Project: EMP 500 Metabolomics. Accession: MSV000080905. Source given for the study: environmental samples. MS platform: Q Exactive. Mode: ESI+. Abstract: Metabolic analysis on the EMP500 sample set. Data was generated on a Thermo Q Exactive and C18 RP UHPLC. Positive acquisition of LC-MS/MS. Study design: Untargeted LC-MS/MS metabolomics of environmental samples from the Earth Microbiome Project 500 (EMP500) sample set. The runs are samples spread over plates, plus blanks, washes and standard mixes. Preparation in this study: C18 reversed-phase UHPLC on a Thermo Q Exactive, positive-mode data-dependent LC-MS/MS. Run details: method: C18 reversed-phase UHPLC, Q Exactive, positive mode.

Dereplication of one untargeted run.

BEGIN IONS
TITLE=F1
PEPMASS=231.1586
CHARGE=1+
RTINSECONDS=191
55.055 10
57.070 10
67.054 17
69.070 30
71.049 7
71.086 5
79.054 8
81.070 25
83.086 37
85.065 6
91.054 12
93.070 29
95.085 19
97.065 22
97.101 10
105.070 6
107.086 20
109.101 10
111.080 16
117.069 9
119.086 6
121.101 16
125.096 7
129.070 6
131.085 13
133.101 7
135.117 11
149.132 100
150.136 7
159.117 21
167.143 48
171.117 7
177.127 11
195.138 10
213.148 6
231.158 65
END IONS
[M+H]+ of Dodecanedioic acid (C12H22O4); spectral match. O=C(O)CCCCCCCCCCC(=O)O Lipid shorthand: FA 12:1;O2. The spectrum does not place double bonds or branches.
Annotated peaks: 231.158 precursor; 213.148 C12H21O3+ loss of H2O; 195.138 C12H19O2+ loss of 2 H2O; 177.127 C12H17O+ loss of 3 H2O; 167.143 C11H19O+ loss of CH2O2 + H2O; 159.117 C12H15+ loss of H8O4; 149.132 C11H17+ loss of CH6O4; 135.117 C10H15+ loss of C2H8O4; 133.101 C10H13+ loss of C2H10O4; 131.085 C10H11+; 125.096 C8H13O+; 117.069 C9H9+; 111.080 C7H11O+; 109.101 C8H13+; 107.086 C8H11+; 97.101 C7H13+; 97.065 C6H9O+; 95.085 C7H11+; 93.070 C7H9+; 91.054 C7H7+; 85.065 C5H9O+; 83.086 C6H11+; 81.070 C6H9+; 79.054 C6H7+; 71.086 C5H11+; 71.049 C4H7O+; 69.070 C5H9+; 67.054 C5H7+; 57.070 C4H9+; 55.055 C4H7+

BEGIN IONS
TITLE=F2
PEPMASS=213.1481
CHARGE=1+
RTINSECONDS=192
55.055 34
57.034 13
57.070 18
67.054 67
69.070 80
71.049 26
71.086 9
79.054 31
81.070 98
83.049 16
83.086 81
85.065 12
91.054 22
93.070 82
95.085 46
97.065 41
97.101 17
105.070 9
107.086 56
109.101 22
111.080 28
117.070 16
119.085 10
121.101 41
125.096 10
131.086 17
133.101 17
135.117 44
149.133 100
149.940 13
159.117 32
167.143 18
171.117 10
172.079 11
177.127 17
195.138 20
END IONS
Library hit: Dodecanedioic acid; C12H22O4; [M+H-H2O]+; C(CCCCCCCCC(=O)O)CC(=O)O. In shorthand, FA 12:1;O2. Chain, branch and double-bond positions are not determined.
Annotated peaks: 167.143 C11H19O+ loss of CH2O2; 159.117 C12H15+ loss of 3 H2O; 149.133 C11H17+ loss of CH2O2 + H2O; 135.117 C10H15+ loss of C2H6O3; 133.101 C10H13+ loss of C2H8O3; 131.086 C10H11+ loss of C2H10O3; 125.096 C8H13O+ loss of C4H8O2; 117.070 C9H9+ loss of C3H12O3; 111.080 C7H11O+; 109.101 C8H13+; 107.086 C8H11+; 105.070 C8H9+; 97.101 C7H13+; 97.065 C6H9O+; 95.085 C7H11+; 93.070 C7H9+; 91.054 C7H7+; 85.065 C5H9O+; 83.086 C6H11+; 83.049 C5H7O+; 81.070 C6H9+; 79.054 C6H7+; 71.086 C5H11+; 71.049 C4H7O+; 69.070 C5H9+; 67.054 C5H7+; 57.070 C4H9+; 57.034 C3H5O+; 55.055 C4H7+

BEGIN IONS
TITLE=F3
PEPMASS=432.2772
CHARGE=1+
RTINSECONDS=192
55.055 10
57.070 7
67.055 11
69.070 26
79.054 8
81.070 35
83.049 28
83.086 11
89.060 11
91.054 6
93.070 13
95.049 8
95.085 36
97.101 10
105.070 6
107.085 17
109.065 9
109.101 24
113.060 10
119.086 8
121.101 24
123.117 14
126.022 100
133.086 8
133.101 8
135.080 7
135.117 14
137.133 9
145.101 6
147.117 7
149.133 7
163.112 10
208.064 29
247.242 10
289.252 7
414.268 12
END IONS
Ion C22H42NO5S+, likely [M+H]+ of C22H41NO5S; structure open. Estimated probability 0.80.
Annotated peaks: 414.268 C22H40NO4S+ loss of H2O; 289.252 C20H33O+; 247.242 C18H31+; 208.064 C7H14NO4S+; 163.112 C11H15O+; 149.133 C11H17+; 147.117 C11H15+; 145.101 C11H13+; 137.133 C10H17+; 135.117 C10H15+; 135.080 C9H11O+; 133.101 C10H13+; 126.022 C2H8NO3S+; 123.117 C9H15+; 119.086 C9H11+; 113.060 C6H9O2+; 109.101 C8H13+; 109.065 C7H9O+; 107.085 C8H11+; 105.070 C8H9+; 97.101 C7H13+; 95.085 C7H11+; 95.049 C6H7O+; 93.070 C7H9+; 91.054 C7H7+; 83.086 C6H11+; 83.049 C5H7O+; 81.070 C6H9+; 79.054 C6H7+; 69.070 C5H9+; 67.055 C5H7+; 57.070 C4H9+; 55.055 C4H7+

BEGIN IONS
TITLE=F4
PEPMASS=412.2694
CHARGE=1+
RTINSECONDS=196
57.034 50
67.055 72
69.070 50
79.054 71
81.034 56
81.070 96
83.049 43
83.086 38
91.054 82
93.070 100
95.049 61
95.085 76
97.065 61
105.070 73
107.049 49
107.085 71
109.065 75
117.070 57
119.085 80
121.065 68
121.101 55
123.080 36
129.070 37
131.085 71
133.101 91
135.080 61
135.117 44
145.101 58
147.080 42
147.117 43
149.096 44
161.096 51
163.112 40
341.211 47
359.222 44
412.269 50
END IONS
Ion C22H38NO6+, likely [M+NH4]+ of C22H34O6; structure open. Estimated probability 0.97.
Annotated peaks: 412.269 precursor; 359.222 C22H31O4+ loss of 2 H2O + NH3; 341.211 C22H29O3+ loss of H9NO3; 163.112 C11H15O+; 161.096 C11H13O+; 149.096 C10H13O+; 147.117 C11H15+; 147.080 C10H11O+; 145.101 C11H13+; 135.117 C10H15+; 135.080 C9H11O+; 133.101 C10H13+; 131.085 C10H11+; 129.070 C10H9+; 123.080 C8H11O+; 121.065 C8H9O+; 119.085 C9H11+; 117.070 C9H9+; 109.065 C7H9O+; 107.085 C8H11+; 107.049 C7H7O+; 105.070 C8H9+; 97.065 C6H9O+; 95.085 C7H11+; 95.049 C6H7O+; 93.070 C7H9+; 91.054 C7H7+; 83.086 C6H11+; 83.049 C5H7O+; 81.070 C6H9+; 81.034 C5H5O+; 79.054 C6H7+; 69.070 C5H9+; 67.055 C5H7+; 57.034 C3H5O+

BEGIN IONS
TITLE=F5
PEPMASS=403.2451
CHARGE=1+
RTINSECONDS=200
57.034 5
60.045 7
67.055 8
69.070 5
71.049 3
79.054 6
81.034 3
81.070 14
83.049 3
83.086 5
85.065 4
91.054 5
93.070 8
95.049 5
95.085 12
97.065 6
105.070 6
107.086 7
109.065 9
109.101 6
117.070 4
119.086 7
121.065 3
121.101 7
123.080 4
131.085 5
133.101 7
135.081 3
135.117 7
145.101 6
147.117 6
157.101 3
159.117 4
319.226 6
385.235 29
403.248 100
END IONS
The ion is C22H36NaO5+. Estimated probability 1.00.
Annotated peaks: 403.248 precursor; 385.235 C22H34NaO4+ loss of H2O; 319.226 C20H31O3+ loss of C2H5NaO2; 159.117 C12H15+; 157.101 C12H13+; 147.117 C11H15+; 145.101 C11H13+; 135.117 C10H15+; 135.081 C9H11O+; 133.101 C10H13+; 131.085 C10H11+; 123.080 C8H11O+; 121.065 C8H9O+; 119.086 C9H11+; 117.070 C9H9+; 109.101 C8H13+; 109.065 C7H9O+; 107.086 C8H11+; 105.070 C8H9+; 97.065 C6H9O+; 95.085 C7H11+; 95.049 C6H7O+; 93.070 C7H9+; 91.054 C7H7+; 85.065 C5H9O+; 83.086 C6H11+; 83.049 C5H7O+; 81.070 C6H9+; 81.034 C5H5O+; 79.054 C6H7+; 71.049 C4H7O+; 69.070 C5H9+; 67.055 C5H7+; 57.034 C3H5O+

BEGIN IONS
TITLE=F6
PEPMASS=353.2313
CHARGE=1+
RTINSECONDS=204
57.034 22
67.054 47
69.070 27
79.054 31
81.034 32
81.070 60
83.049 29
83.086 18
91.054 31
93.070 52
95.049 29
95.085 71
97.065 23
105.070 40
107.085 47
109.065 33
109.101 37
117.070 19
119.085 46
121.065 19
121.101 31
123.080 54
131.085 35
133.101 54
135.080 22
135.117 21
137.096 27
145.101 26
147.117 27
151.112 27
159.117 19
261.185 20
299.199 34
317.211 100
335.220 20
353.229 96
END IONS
Not annotated.

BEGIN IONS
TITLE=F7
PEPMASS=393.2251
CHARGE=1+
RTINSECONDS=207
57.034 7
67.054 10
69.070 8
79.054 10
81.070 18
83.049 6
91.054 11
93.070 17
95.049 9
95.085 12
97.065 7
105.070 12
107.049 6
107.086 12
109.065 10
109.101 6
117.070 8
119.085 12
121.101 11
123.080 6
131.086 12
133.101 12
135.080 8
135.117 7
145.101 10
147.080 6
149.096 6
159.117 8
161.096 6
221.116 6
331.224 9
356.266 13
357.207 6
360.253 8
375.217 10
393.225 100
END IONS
The ion is C22H33O6+. Estimated probability 0.98.
Annotated peaks: 393.225 precursor; 375.217 C22H31O5+ loss of H2O; 357.207 C22H29O4+ loss of 2 H2O; 161.096 C11H13O+; 159.117 C12H15+; 149.096 C10H13O+; 147.080 C10H11O+; 145.101 C11H13+; 135.117 C10H15+; 135.080 C9H11O+; 133.101 C10H13+; 131.086 C10H11+; 123.080 C8H11O+; 119.085 C9H11+; 117.070 C9H9+; 109.101 C8H13+; 109.065 C7H9O+; 107.086 C8H11+; 107.049 C7H7O+; 105.070 C8H9+; 97.065 C6H9O+; 95.085 C7H11+; 95.049 C6H7O+; 93.070 C7H9+; 91.054 C7H7+; 83.049 C5H7O+; 81.070 C6H9+; 79.054 C6H7+; 69.070 C5H9+; 67.054 C5H7+; 57.034 C3H5O+

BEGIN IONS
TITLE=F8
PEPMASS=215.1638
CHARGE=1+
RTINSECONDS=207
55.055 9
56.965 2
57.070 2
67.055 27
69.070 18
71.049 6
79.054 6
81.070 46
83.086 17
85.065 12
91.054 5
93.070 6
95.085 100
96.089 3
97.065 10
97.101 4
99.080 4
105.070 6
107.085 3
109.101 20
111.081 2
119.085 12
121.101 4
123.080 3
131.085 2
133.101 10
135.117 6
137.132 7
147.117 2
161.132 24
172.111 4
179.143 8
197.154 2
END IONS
The ion is C12H23O3+. Estimated probability 1.00.
Annotated peaks: 179.143 C12H19O+ loss of 2 H2O; 161.132 C12H17+ loss of 3 H2O; 137.132 C10H17+ loss of C2H6O3; 135.117 C10H15+ loss of C2H8O3; 133.101 C10H13+ loss of C2H10O3; 119.085 C9H11+ loss of C3H12O3; 109.101 C8H13+; 105.070 C8H9+; 97.101 C7H13+; 97.065 C6H9O+; 95.085 C7H11+; 93.070 C7H9+; 91.054 C7H7+; 85.065 C5H9O+; 83.086 C6H11+; 81.070 C6H9+; 79.054 C6H7+; 71.049 C4H7O+; 69.070 C5H9+; 67.055 C5H7+; 55.055 C4H7+

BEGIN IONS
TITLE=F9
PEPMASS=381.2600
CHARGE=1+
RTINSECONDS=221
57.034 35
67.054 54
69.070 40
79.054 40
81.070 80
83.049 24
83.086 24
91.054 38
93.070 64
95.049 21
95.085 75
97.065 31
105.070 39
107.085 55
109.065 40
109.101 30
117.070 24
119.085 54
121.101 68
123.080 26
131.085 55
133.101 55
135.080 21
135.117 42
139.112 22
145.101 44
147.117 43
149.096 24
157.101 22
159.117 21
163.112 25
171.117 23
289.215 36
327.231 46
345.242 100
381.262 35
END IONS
The ion is C22H37O5+. Estimated probability 1.00.
Annotated peaks: 381.262 precursor; 345.242 C22H33O3+ loss of 2 H2O; 327.231 C22H31O2+ loss of 3 H2O; 289.215 C19H29O2+ loss of C3H8O3; 171.117 C13H15+; 163.112 C11H15O+; 159.117 C12H15+; 157.101 C12H13+; 149.096 C10H13O+; 147.117 C11H15+; 145.101 C11H13+; 139.112 C9H15O+; 135.117 C10H15+; 135.080 C9H11O+; 133.101 C10H13+; 131.085 C10H11+; 123.080 C8H11O+; 119.085 C9H11+; 117.070 C9H9+; 109.101 C8H13+; 109.065 C7H9O+; 107.085 C8H11+; 105.070 C8H9+; 97.065 C6H9O+; 95.085 C7H11+; 95.049 C6H7O+; 93.070 C7H9+; 91.054 C7H7+; 83.086 C6H11+; 83.049 C5H7O+; 81.070 C6H9+; 79.054 C6H7+; 69.070 C5H9+; 67.054 C5H7+; 57.034 C3H5O+

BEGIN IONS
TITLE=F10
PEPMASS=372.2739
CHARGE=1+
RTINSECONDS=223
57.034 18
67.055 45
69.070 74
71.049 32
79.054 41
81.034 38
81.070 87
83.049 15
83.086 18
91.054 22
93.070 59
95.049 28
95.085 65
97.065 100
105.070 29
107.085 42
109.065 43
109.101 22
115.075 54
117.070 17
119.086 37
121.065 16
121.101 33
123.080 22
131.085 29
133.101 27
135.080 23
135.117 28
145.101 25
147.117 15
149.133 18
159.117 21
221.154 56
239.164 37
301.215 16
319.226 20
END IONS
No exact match. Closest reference: 14-hydroxy-14-(hydroxymethyl)-5,9-dimethyltetracyclo[11.2.1.0,.0,]hexadecane-5-carboxylic acid, CC1(C(=O)O)CCCC2(C)C3CCC4CC3(CCC12)CC4(O)CO ([M+NH4]+ 354.2639), shifted by +18.0106 (+H2O). Ion formula C20H38NO5+. The formula is firmer than the structure.
Annotated peaks: 159.117 C12H15+; 147.117 C11H15+; 145.101 C11H13+; 135.117 C10H15+; 135.080 C9H11O+; 133.101 C10H13+; 131.085 C10H11+; 123.080 C8H11O+; 121.065 C8H9O+; 119.086 C9H11+; 117.070 C9H9+; 115.075 C6H11O2+; 109.101 C8H13+; 109.065 C7H9O+; 107.085 C8H11+; 105.070 C8H9+; 97.065 C6H9O+; 95.085 C7H11+; 95.049 C6H7O+; 93.070 C7H9+; 91.054 C7H7+; 83.086 C6H11+; 83.049 C5H7O+; 81.070 C6H9+; 79.054 C6H7+; 71.049 C4H7O+; 69.070 C5H9+; 67.055 C5H7+; 57.034 C3H5O+

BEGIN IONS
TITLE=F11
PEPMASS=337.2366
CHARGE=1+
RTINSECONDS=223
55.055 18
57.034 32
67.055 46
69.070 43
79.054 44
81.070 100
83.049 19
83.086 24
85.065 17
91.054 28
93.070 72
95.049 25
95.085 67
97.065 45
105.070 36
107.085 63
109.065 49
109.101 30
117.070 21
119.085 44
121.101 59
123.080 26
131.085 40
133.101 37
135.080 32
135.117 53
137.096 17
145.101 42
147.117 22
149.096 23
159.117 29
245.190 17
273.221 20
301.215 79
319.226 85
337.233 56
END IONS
No confident match or formula.

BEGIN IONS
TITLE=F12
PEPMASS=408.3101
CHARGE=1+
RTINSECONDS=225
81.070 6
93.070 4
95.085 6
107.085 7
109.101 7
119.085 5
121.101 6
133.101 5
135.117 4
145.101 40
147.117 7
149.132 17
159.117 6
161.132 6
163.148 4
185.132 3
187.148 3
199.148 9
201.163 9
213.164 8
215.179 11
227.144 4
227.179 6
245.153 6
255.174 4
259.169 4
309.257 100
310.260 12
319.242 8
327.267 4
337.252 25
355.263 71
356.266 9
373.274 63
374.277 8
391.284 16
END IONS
[M+NH4]+ of C24H38O4. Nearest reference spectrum 12-Ketolithocholic acid, CC(CCC(=O)O)C1CCC2C3CCC4CC(O)CCC4(C)C3CC(=O)C12C; the fit is partial, so an isomer is as likely.
Annotated peaks: 391.284 C24H39O4+ loss of NH3; 373.274 C24H37O3+ loss of H2O + NH3; 355.263 C24H35O2+ loss of 2 H2O + NH3; 337.252 C24H33O+ loss of H9NO3; 309.257 C23H33+ loss of CH9NO4; 215.179 C16H23+; 213.164 C16H21+; 201.163 C15H21+; 199.148 C15H19+; 187.148 C14H19+; 185.132 C14H17+; 163.148 C12H19+; 161.132 C12H17+; 159.117 C12H15+; 149.132 C11H17+; 147.117 C11H15+; 145.101 C11H13+; 135.117 C10H15+; 133.101 C10H13+; 119.085 C9H11+; 109.101 C8H13+; 107.085 C8H11+; 95.085 C7H11+; 93.070 C7H9+; 81.070 C6H9+

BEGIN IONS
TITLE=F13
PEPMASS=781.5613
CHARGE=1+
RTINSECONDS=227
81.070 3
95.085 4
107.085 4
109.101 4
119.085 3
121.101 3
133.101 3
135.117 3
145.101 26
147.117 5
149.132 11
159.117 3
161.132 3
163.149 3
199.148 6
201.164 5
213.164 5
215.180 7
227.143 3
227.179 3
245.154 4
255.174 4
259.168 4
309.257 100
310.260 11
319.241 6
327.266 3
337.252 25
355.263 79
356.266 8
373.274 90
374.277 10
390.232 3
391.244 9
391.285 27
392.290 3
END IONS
The ion is C48H77O8+. Estimated probability 1.00.
Annotated peaks: 391.285 C24H39O4+; 391.244 C30H31+; 373.274 C24H37O3+; 355.263 C24H35O2+; 337.252 C24H33O+; 319.241 C24H31+; 309.257 C23H33+; 255.174 C18H23O+; 245.154 C16H21O2+; 215.180 C16H23+; 213.164 C16H21+; 201.164 C15H21+; 199.148 C15H19+; 149.132 C11H17+; 147.117 C11H15+; 145.101 C11H13+; 95.085 C7H11+

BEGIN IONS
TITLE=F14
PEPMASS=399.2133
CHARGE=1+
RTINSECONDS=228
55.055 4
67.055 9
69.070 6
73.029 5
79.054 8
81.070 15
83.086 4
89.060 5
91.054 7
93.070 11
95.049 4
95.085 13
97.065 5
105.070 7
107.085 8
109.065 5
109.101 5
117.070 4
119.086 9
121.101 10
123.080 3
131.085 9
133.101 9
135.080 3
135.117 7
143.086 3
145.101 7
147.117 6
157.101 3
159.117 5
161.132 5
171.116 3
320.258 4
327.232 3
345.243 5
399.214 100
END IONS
Ion C22H32NaO5+, likely [M+Na]+ of C22H32O5; structure open. Estimated probability 0.90.
Annotated peaks: 399.214 precursor; 171.116 C13H15+; 161.132 C12H17+; 159.117 C12H15+; 157.101 C12H13+; 147.117 C11H15+; 145.101 C11H13+; 143.086 C11H11+; 135.117 C10H15+; 135.080 C9H11O+; 133.101 C10H13+; 131.085 C10H11+; 123.080 C8H11O+; 119.086 C9H11+; 117.070 C9H9+; 109.101 C8H13+; 109.065 C7H9O+; 107.085 C8H11+; 105.070 C8H9+; 97.065 C6H9O+; 95.085 C7H11+; 95.049 C6H7O+; 93.070 C7H9+; 91.054 C7H7+; 83.086 C6H11+; 81.070 C6H9+; 79.054 C6H7+; 73.029 C3H5O2+; 69.070 C5H9+; 67.055 C5H7+; 55.055 C4H7+

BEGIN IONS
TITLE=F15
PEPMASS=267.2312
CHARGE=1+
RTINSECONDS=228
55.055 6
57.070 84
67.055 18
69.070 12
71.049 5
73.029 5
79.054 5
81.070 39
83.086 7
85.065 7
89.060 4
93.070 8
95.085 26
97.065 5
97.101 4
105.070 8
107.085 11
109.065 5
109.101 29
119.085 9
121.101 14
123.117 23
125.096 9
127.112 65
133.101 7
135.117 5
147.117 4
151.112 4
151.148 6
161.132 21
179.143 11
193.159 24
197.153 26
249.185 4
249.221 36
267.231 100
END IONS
The ion is C17H31O2+. Estimated probability 1.00.
Annotated peaks: 267.231 precursor; 249.221 C17H29O+ loss of H2O; 197.153 C12H21O2+ loss of C5H10; 193.159 C13H21O+ loss of C4H10O; 179.143 C12H19O+ loss of C5H12O; 151.148 C11H19+; 151.112 C10H15O+; 135.117 C10H15+; 133.101 C10H13+; 127.112 C8H15O+; 125.096 C8H13O+; 123.117 C9H15+; 119.085 C9H11+; 109.101 C8H13+; 109.065 C7H9O+; 107.085 C8H11+; 105.070 C8H9+; 97.101 C7H13+; 97.065 C6H9O+; 95.085 C7H11+; 93.070 C7H9+; 85.065 C5H9O+; 83.086 C6H11+; 81.070 C6H9+; 79.054 C6H7+; 73.029 C3H5O2+; 71.049 C4H7O+; 69.070 C5H9+; 67.055 C5H7+; 57.070 C4H9+; 55.055 C4H7+
Possible structures for C17H32O3 [M+H-H2O]+ (probability): 10-oxoheptadecanoic acid, CCCCCCCC(=O)CCCCCCCCC(=O)O (in silico) (13%); 13-oxoheptadecanoic acid, CCCCC(=O)CCCCCCCCCCCC(=O)O (4%); none of these (83%)

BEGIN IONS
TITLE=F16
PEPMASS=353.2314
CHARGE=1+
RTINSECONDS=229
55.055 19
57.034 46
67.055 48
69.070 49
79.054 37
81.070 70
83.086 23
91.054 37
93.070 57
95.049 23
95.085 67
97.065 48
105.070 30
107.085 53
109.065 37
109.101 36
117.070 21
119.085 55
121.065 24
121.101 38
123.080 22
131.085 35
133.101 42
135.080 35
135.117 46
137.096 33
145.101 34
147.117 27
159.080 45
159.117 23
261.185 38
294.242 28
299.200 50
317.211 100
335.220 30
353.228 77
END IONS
Unassigned.

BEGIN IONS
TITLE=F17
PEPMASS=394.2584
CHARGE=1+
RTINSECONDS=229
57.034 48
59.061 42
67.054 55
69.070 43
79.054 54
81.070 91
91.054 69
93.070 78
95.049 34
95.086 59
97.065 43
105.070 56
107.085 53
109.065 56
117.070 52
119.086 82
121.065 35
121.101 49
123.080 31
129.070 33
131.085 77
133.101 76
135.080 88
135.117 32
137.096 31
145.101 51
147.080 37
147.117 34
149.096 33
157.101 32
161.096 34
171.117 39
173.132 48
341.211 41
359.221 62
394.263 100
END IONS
Not annotated.

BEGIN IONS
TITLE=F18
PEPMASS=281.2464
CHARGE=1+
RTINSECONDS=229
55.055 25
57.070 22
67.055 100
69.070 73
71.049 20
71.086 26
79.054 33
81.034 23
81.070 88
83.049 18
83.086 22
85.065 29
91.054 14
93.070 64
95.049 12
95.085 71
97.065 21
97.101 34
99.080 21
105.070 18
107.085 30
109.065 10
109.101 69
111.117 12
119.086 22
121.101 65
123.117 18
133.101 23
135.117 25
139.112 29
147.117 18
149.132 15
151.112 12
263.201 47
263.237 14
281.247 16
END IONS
[M+H]+ of FA 18:2, C18H32O2; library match, given at the level the spectrum supports. The spectrum does not separate it from Chaulmoogric Acid.
Annotated peaks: 281.247 precursor; 149.132 C11H17+; 147.117 C11H15+; 135.117 C10H15+; 133.101 C10H13+; 123.117 C9H15+; 119.086 C9H11+; 111.117 C8H15+; 109.101 C8H13+; 109.065 C7H9O+; 107.085 C8H11+; 105.070 C8H9+; 99.080 C6H11O+; 97.101 C7H13+; 97.065 C6H9O+; 95.085 C7H11+; 95.049 C6H7O+; 93.070 C7H9+; 91.054 C7H7+; 85.065 C5H9O+; 83.086 C6H11+; 83.049 C5H7O+; 81.070 C6H9+; 79.054 C6H7+; 71.086 C5H11+; 71.049 C4H7O+; 69.070 C5H9+; 67.055 C5H7+; 57.070 C4H9+; 55.055 C4H7+
